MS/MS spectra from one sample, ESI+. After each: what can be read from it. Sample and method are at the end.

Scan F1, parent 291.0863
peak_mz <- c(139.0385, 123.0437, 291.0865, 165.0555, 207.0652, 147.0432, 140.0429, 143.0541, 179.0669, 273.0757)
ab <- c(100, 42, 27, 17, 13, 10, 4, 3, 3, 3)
ann <- c("C7H7O3+", "C7H7O2+", "precursor", NA, "C11H11O4+", "C9H7O2+", NA, NA, NA, "C15H13O5+")
Level 2: epicatechin | C15H14O6 | [M+H]+ | Oc1cc(O)c2c(c1)OC(c1ccc(O)c(O)c1)C(O)C2 The spectrum does not separate it from 3`,4,4`,5,7-Pentahydroxyflavan (Oc1cc(O)c2c(c1)OC(c1ccc(O)c(O)c1)CC2O). (Phenylpropanoids and polyketides > Flavonoids). Elutes at 96 s.

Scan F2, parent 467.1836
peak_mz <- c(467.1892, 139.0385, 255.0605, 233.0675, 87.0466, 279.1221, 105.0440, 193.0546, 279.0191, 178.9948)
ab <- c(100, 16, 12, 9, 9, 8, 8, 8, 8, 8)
Unknown. Elutes at 103 s.

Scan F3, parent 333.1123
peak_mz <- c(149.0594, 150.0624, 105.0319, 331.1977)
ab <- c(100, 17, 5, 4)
No confident match or formula. Elutes at 113 s.

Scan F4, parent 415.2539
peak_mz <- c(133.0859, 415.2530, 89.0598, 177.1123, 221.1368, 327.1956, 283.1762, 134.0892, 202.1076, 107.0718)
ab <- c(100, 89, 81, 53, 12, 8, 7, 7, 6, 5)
ann <- c("C6H13O3+ (*CCOCCOCCO)", "precursor", "C4H9O2+ (*CCOCCO)", "C8H17O4+ (*CCOCCOCCOCCO)", "C10H21O5+ (*CCOCCOCCOCCOCCO)", NA, "C12H27O7+ (*OCCOCCOCCOCCOCCOCCO)", NA, NA, NA)
Neutral formula C18H38O10 ([M+H]+); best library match Nonaethylene glycol, SMILES OCCOCCOCCOCCOCCOCCOCCOCCOCCO. Class: Organooxygen compounds. Elutes at 145 s.

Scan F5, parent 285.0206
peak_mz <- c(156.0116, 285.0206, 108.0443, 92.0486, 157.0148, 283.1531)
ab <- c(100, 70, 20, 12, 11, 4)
ann <- c("C6H6NO2S+", "precursor", "C6H6NO+", "C6H6N+", NA, NA)
Level 2: Sulfachloropyridazine | C10H9ClN4O2S | [M+H]+ | Nc1ccc(S(=O)(=O)Nc2ccc(Cl)nn2)cc1 Could also be Sulfaclozine (Nc1ccc(S(=O)(=O)Nc2cncc(Cl)n2)cc1). Belongs to Benzenoids > Benzene and substituted derivatives. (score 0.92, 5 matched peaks). Elutes at 153 s.

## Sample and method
Source: Homo sapiens
Acquired on: maXis
Study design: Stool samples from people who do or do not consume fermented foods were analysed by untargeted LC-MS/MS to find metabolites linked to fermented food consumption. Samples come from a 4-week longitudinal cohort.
Sample metadata: material: feces
Data set: Danone fermentation study
